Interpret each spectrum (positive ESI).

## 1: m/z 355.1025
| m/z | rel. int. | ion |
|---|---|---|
| 135.0440 | 11 | C8H7O2+ |
| 145.0276 | 12 | C9H5O2+ |
| 163.0387 | 100 | C9H7O3+ |
| 164.0422 | 10 |  |
Annotation: Chlorogenic Acid, C16H18O9, [M+H]+, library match (level 2). SMILES O=C(C=Cc1ccc(O)c(O)c1)OC1CC(O)(C(=O)O)CC(O)C1O Ambiguous: Cryptochlorogenic acid (O=C(C=Cc1ccc(O)c(O)c1)OC1C(O)CC(O)(C(=O)O)CC1O) fits too. (Organic oxygen compounds / Organooxygen compounds). tR 2.2 min.

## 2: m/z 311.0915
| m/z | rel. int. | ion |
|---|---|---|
| 107.0493 | 100 | C7H7O+ |
| 108.0519 | 9 |  |
| 131.0492 | 12 | C9H7O+ |
| 143.0486 | 10 | C10H7O+ |
| 159.0439 | 32 | C10H7O2+ |
| 171.0445 | 18 | C11H7O2+ |
| 187.0391 | 27 | C11H7O3+ |
| 191.0854 | 11 | C15H11+ |
| 219.0797 | 23 | C16H11O+ loss of C2H4O4 |
| 229.0752 | 6 |  |
| 237.0904 | 11 | C16H13O2+ loss of C2H2O3 |
| 247.0750 | 35 | C17H11O2+ loss of CH2O2 + H2O |
| 248.0801 | 6 |  |
| 265.0856 | 12 | C17H13O3+ loss of CH2O2 |
Annotation: C18H15O5+; most likely C18H14O5 as [M+H]+. No structure assigned. tR 4.2 min.

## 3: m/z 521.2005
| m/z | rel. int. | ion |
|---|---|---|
| 103.0541 | 11 | C8H7+ |
| 131.0486 | 100 | C9H7O+ |
| 132.0538 | 10 |  |
| 133.0650 | 6 | C9H9O+ |
| 137.0590 | 6 | C8H9O2+ |
| 161.0587 | 23 | C10H9O2+ |
| 163.0742 | 26 |  |
| 164.0763 | 4 |  |
Annotation: Composition C26H33O11+; not identified further. tR 3.4 min.

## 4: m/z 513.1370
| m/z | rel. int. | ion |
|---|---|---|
| 185.0426 | 15 | C6H10NaO5+ |
| 187.0396 | 3 | C11H7O3+ |
| 265.0659 | 3 |  |
| 265.0853 | 3 | C17H13O3+ |
| 283.0970 | 3 | C17H15O4+ |
| 284.1020 | 2 |  |
| 341.0627 | 6 | C16H14NaO7+ |
| 351.0848 | 34 | C18H16NaO6+ |
| 352.0919 | 7 |  |
| 367.0484 | 2 |  |
| 385.0569 | 12 | C19H13O9+ |
| 386.0664 | 3 |  |
| 511.1169 | 2 |  |
| 513.1376 | 100 | C24H26NaO11+ precursor |
Annotation: C24H26NaO11+; most likely C24H26O11 as [M+Na]+. No structure assigned. tR 3.7 min.

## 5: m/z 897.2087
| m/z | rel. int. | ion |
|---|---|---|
| 287.0548 | 100 | C15H11O6+ |
| 288.0585 | 16 |  |
| 449.1086 | 40 | C21H21O11+ |
| 450.1121 | 8 |  |
Annotation: Composition C42H41O22+; not identified further. Likely class: Flavonoids. tR 3.9 min.
Ranked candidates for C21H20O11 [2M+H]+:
- Luteolin-7-glucoside, O=c1cc(-c2ccc(O)c(O)c2)oc2cc(OC3OC(CO)C(O)C(O)C3O)cc(O)c12, p=0.30
- Luteolin-4'-O-glucoside, O=c1cc(-c2ccc(OC3OC(CO)C(O)C(O)C3O)c(O)c2)oc2cc(O)cc(O)c12, p=0.06
- kaempferol-7-O-hexoside, O=c1c(O)c(-c2ccc(O)cc2)oc2cc(OC3OC(CO)C(O)C(O)C3O)cc(O)c12, p=0.04
- Plantaginin, O=c1cc(-c2ccc(O)cc2)oc2cc(OC3OC(CO)C(O)C(O)C3O)c(O)c(O)c12, p=0.04
- something else, p=0.56

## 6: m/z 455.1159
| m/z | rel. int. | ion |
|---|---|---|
| 127.0389 | 9 | C6H7O3+ |
| 149.0206 | 11 | C6H6NaO3+ |
| 185.0425 | 4 | C6H10NaO5+ |
| 195.0281 | 4 |  |
| 219.0237 | 4 |  |
| 235.0595 | 8 |  |
| 301.0715 | 5 |  |
| 311.0726 | 9 | C12H16NaO8+ |
| 329.0844 | 30 | C12H18NaO9+ |
| 330.0852 | 4 |  |
| 353.0861 | 4 |  |
| 393.1156 | 14 | C17H22NaO9+ loss of CH2O3 |
| 395.0946 | 12 | C16H20NaO10+ loss of C2H4O2 |
| 455.1161 | 100 | C18H24NaO12+ precursor |
Annotation: Level 3: C18H24O12 | [M+Na]+ | Licoagroside B or isomer | Cc1occc(=O)c1OC1OC(COC(=O)CC(C)(O)CC(=O)O)C(O)C(O)C1O. Compound class: Lipids and lipid-like molecules / Saccharolipids. tR 3.1 min.

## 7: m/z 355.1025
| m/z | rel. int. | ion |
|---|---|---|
| 135.0437 | 14 | C8H7O2+ |
| 145.0281 | 12 | C9H5O2+ |
| 163.0387 | 100 | C9H7O3+ |
| 164.0421 | 9 |  |
Annotation: Putatively Chlorogenic Acid (C16H18O9, [M+H]+): O=C(C=Cc1ccc(O)c(O)c1)OC1CC(O)(C(=O)O)CC(O)C1O Ambiguous: Cryptochlorogenic acid (O=C(C=Cc1ccc(O)c(O)c1)OC1C(O)CC(O)(C(=O)O)CC1O) fits too. (Organic oxygen compounds / Organooxygen compounds). tR 2.2 min.

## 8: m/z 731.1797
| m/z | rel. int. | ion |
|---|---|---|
| 163.0391 | 15 | C9H7O3+ |
| 374.0759 | 4 |  |
| 377.0845 | 100 |  |
| 378.0879 | 18 |  |
Annotation: Composition C32H36NaO18+; not identified further. Likely class: Organooxygen compounds. tR 2.3 min.

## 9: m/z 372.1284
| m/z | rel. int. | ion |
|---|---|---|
| 117.0347 | 4 |  |
| 135.0431 | 14 | C8H7O2+ |
| 145.0287 | 13 | C9H5O2+ |
| 163.0390 | 100 | C9H7O3+ |
| 164.0425 | 10 |  |
| 203.0216 | 5 |  |
| 231.0183 | 5 |  |
| 273.0271 | 15 |  |
Annotation: C16H22NO9+; most likely C16H18O9 as [M+NH4]+. No structure assigned. Likely class: Cinnamic acids and derivatives. tR 2.3 min.
Ranked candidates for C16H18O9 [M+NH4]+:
- Chlorogenic Acid, O=C(C=Cc1ccc(O)c(O)c1)OC1CC(O)(C(=O)O)CC(O)C1O, p=0.10
- something else, p=0.90

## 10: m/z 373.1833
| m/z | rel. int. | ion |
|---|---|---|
| 105.0325 | 3 | C7H5O+ |
| 158.9989 | 2 |  |
| 163.0393 | 3 | C9H7O3+ |
| 193.1224 | 3 | C12H17O2+ |
| 201.0357 | 2 | C6H10NaO6+ |
| 203.0529 | 19 | C6H12NaO6+ |
| 287.1123 | 2 |  |
| 373.1837 | 100 | C16H30NaO8+ precursor |
Annotation: C16H30NaO8+; most likely C16H30O8 as [M+Na]+. No structure assigned. Likely class: Fatty Acyls. tR 2.8 min.

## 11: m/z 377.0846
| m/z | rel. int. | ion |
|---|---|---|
| 135.0433 | 17 | C8H7O2+ |
| 136.0465 | 6 |  |
| 145.0278 | 13 | C9H5O2+ |
| 163.0385 | 71 | C9H7O3+ |
| 164.0416 | 16 |  |
| 185.0188 | 9 |  |
| 189.0087 | 6 |  |
| 197.0407 | 6 |  |
| 215.0525 | 25 | C7H12NaO6+ |
| 237.0079 | 8 |  |
| 273.0283 | 12 |  |
| 274.0313 | 6 |  |
| 359.0794 | 8 |  |
| 377.0844 | 100 | C16H18NaO9+ precursor |
Annotation: [M+Na]+ of C16H18O9: Chlorogenic Acid, O=C(C=Cc1ccc(O)c(O)c1)OC1CC(O)(C(=O)O)CC(O)C1O, or an isomer much like it. tR 2.2 min.
Ranked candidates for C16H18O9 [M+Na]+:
- Chlorogenic Acid, O=C(C=Cc1ccc(O)c(O)c1)OC1CC(O)(C(=O)O)CC(O)C1O, p=0.39
- Cryptochlorogenic acid, O=C(C=Cc1ccc(O)c(O)c1)OC1C(O)CC(O)(C(=O)O)CC1O, p=0.13
- 1-Caffeoylquinic acid, O=C(C=Cc1ccc(O)c(O)c1)OC1(C(=O)O)CC(O)C(O)C(O)C1, p=0.05
- something else, p=0.43

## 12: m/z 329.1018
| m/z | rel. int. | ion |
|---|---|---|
| 107.0498 | 57 | C7H7O+ |
| 143.0473 | 10 |  |
| 144.0572 | 9 |  |
| 159.0432 | 11 | C10H7O2+ |
| 171.0439 | 40 | C11H7O2+ |
| 187.0403 | 24 |  |
| 209.0958 | 13 | C15H13O+ |
| 219.0800 | 34 | C16H11O+ |
| 220.0870 | 11 | C16H12O+• |
| 237.0911 | 56 | C16H13O2+ loss of C2H4O4 |
| 247.0764 | 50 | C17H11O2+ loss of CH6O4 |
| 248.0779 | 12 |  |
| 265.0855 | 100 | C17H13O3+ loss of CH2O2 + H2O |
| 266.0877 | 18 |  |
Annotation: C18H17O6+; most likely C18H16O6 as [M+H]+. No structure assigned. tR 4.2 min.

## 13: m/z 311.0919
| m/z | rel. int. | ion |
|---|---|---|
| 178.0764 | 20 |  |
| 179.0846 | 19 | C14H11+ |
| 189.0693 | 15 | C15H9+ |
| 191.0822 | 8 |  |
| 206.0717 | 10 | C15H10O+• |
| 207.0806 | 91 | C15H11O+ |
| 208.0864 | 15 |  |
| 218.0705 | 10 |  |
| 219.0789 | 16 |  |
| 235.0748 | 100 | C16H11O2+ loss of C2H4O3 |
| 236.0782 | 19 |  |
| 247.0744 | 9 | C17H11O2+ loss of CH2O2 + H2O |
| 253.0853 | 11 | C16H13O3+ loss of C2H2O2 |
| 263.0720 | 38 |  |
Annotation: Composition C18H15O5+; not identified further. tR 3.8 min.

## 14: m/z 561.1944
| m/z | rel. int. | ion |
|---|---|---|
| 202.0590 | 7 | C10H11NaO3+• |
| 351.1064 | 8 |  |
| 365.1190 | 7 | C16H22NaO8+ |
| 399.1398 | 18 | C20H24NaO7+ |
| 400.1433 | 7 |  |
| 561.1943 | 100 | C26H34NaO12+ precursor |
Annotation: C26H34NaO12+; most likely C26H34O12 as [M+Na]+. No structure assigned. Likely class: Lignan glycosides. tR 3.4 min.
Ranked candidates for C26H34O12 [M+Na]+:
- Citrusin A, COc1cc(C=CCO)ccc1OC(CO)C(O)c1ccc(OC2OC(CO)C(O)C(O)C2O)c(OC)c1, p=0.45
- COc1cc(C(O)C(COC2OC(CO)C(O)C(O)C2O)Oc2ccc(C=CCO)cc2OC)ccc1O, p=0.04
- COc1ccc(C=CCO)cc1OC(CO)C(O)c1ccc(OC2OC(CO)C(O)C(O)C2O)c(OC)c1, p=0.03
- something else, p=0.48

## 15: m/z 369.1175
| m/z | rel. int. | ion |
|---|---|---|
| 117.0352 | 14 |  |
| 145.0290 | 47 | C9H5O2+ |
| 146.0306 | 5 |  |
| 149.0568 | 9 |  |
| 177.0542 | 100 | C10H9O3+ |
| 178.0576 | 14 |  |
Annotation: [M+H]+ of C17H20O9: 3-O-Feruloylquinic acid, COc1cc(C=CC(=O)OC2CC(O)(C(=O)O)CC(O)C2O)ccc1O, or an isomer much like it. Likely class: Organooxygen compounds. tR 3.5 min.
Ranked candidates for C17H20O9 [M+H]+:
- 3-O-Feruloylquinic acid, COc1cc(C=CC(=O)OC2CC(O)(C(=O)O)CC(O)C2O)ccc1O, p=0.34
- COc1ccc(C=CC(=O)OC2CC(O)(C(=O)O)CC(O)C2O)cc1O, p=0.08
- 4-Feruloylquinic acid, COc1cc(C=CC(=O)OC2C(O)CC(O)(C(=O)O)CC2O)ccc1O, p=0.04
- something else, p=0.54

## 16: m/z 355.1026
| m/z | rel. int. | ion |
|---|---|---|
| 135.0438 | 13 | C8H7O2+ |
| 145.0282 | 12 | C9H5O2+ |
| 163.0388 | 100 | C9H7O3+ |
| 164.0423 | 10 |  |
Annotation: C16H18O9, seen as [M+H]+. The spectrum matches Chlorogenic Acid, O=C(C=Cc1ccc(O)c(O)c1)OC1CC(O)(C(=O)O)CC(O)C1O (MSI level 2). The isomer Cryptochlorogenic acid (O=C(C=Cc1ccc(O)c(O)c1)OC1C(O)CC(O)(C(=O)O)CC1O) fits about as well. tR 2.2 min.

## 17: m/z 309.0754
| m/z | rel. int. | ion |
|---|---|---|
| 107.0485 | 28 | C7H7O+ |
| 178.0780 | 26 | C14H10+• |
| 179.0844 | 30 | C14H11+ |
| 189.0689 | 23 | C15H9+ |
| 190.0762 | 30 |  |
| 191.0847 | 51 | C15H11+ |
| 207.0805 | 93 | C15H11O+ |
| 218.0724 | 31 | C16H10O+• |
| 219.0794 | 71 | C16H11O+ loss of C2H2O4 |
| 235.0758 | 100 | C16H11O2+ loss of C2H2O3 |
| 247.0752 | 36 | C17H11O2+ loss of CH2O3 |
| 263.0697 | 62 | C17H11O3+ loss of CH2O2 |
| 291.0648 | 49 | C18H11O4+ loss of H2O |
| 309.0750 | 21 | C18H13O5+ precursor |
Annotation: C18H13O5+; most likely C18H12O5 as [M+H]+. No structure assigned. tR 4.3 min.

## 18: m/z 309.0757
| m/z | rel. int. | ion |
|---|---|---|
| 107.0486 | 10 | C7H7O+ |
| 178.0759 | 9 |  |
| 179.0848 | 23 | C14H11+ |
| 189.0699 | 10 | C15H9+ |
| 191.0844 | 8 |  |
| 206.0727 | 8 |  |
| 207.0802 | 71 | C15H11O+ |
| 208.0860 | 11 |  |
| 218.0693 | 8 |  |
| 219.0804 | 12 | C16H11O+ loss of C2H2O4 |
| 235.0750 | 100 | C16H11O2+ loss of C2H2O3 |
| 236.0793 | 17 |  |
| 247.0779 | 8 |  |
| 263.0697 | 29 | C17H11O3+ loss of CH2O2 |
Annotation: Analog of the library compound (O=C1OC(=Cc2ccc(O)cc2)C(=O)C1c1ccc(O)cc1); mass difference +12.0000, +C. 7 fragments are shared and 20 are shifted. That gives C18H12O5 ([M+H]+). Treat the relationship as a lead only. tR 4.1 min.

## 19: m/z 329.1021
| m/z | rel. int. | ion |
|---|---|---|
| 107.0489 | 46 | C7H7O+ |
| 143.0508 | 13 |  |
| 144.0553 | 15 |  |
| 159.0431 | 13 | C10H7O2+ |
| 171.0437 | 46 | C11H7O2+ |
| 187.0392 | 21 | C11H7O3+ |
| 219.0818 | 44 |  |
| 223.0745 | 17 | C15H11O2+ |
| 229.0752 | 13 |  |
| 237.0910 | 52 | C16H13O2+ loss of C2H4O4 |
| 238.0939 | 12 |  |
| 247.0753 | 59 | C17H11O2+ loss of CH6O4 |
| 265.0871 | 100 | C17H13O3+ loss of CH2O2 + H2O |
| 283.0976 | 15 | C17H15O4+ loss of CH2O2 |
Annotation: C18H17O6+; most likely C18H16O6 as [M+H]+. No structure assigned. tR 3.7 min.

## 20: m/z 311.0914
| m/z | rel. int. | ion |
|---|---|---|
| 107.0494 | 100 | C7H7O+ |
| 120.0580 | 13 |  |
| 131.0476 | 10 |  |
| 159.0434 | 48 | C10H7O2+ |
| 171.0442 | 21 | C11H7O2+ |
| 187.0394 | 24 | C11H7O3+ |
| 191.0847 | 11 | C15H11+ |
| 207.0815 | 22 | C15H11O+ |
| 219.0811 | 26 | C16H11O+ loss of C2H4O4 |
| 235.0756 | 35 | C16H11O2+ loss of C2H4O3 |
| 237.0912 | 11 | C16H13O2+ loss of C2H2O3 |
| 247.0747 | 41 | C17H11O2+ loss of CH2O2 + H2O |
| 263.0687 | 15 | C17H11O3+ loss of CH4O2 |
| 265.0818 | 18 |  |
Annotation: C18H15O5+; most likely C18H14O5 as [M+H]+. No structure assigned. tR 4.1 min.

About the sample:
Source given for the study: food metagenome
Mass spectrometer: maXis
Extract: ethanol
Setting: food
Food type: Carrot_greens
Material: carrot top greens, garden
Method: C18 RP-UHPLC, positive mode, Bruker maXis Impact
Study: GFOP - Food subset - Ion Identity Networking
Tags: GFOP, Food, FoodOmics, untargeted metabolomics
Accession: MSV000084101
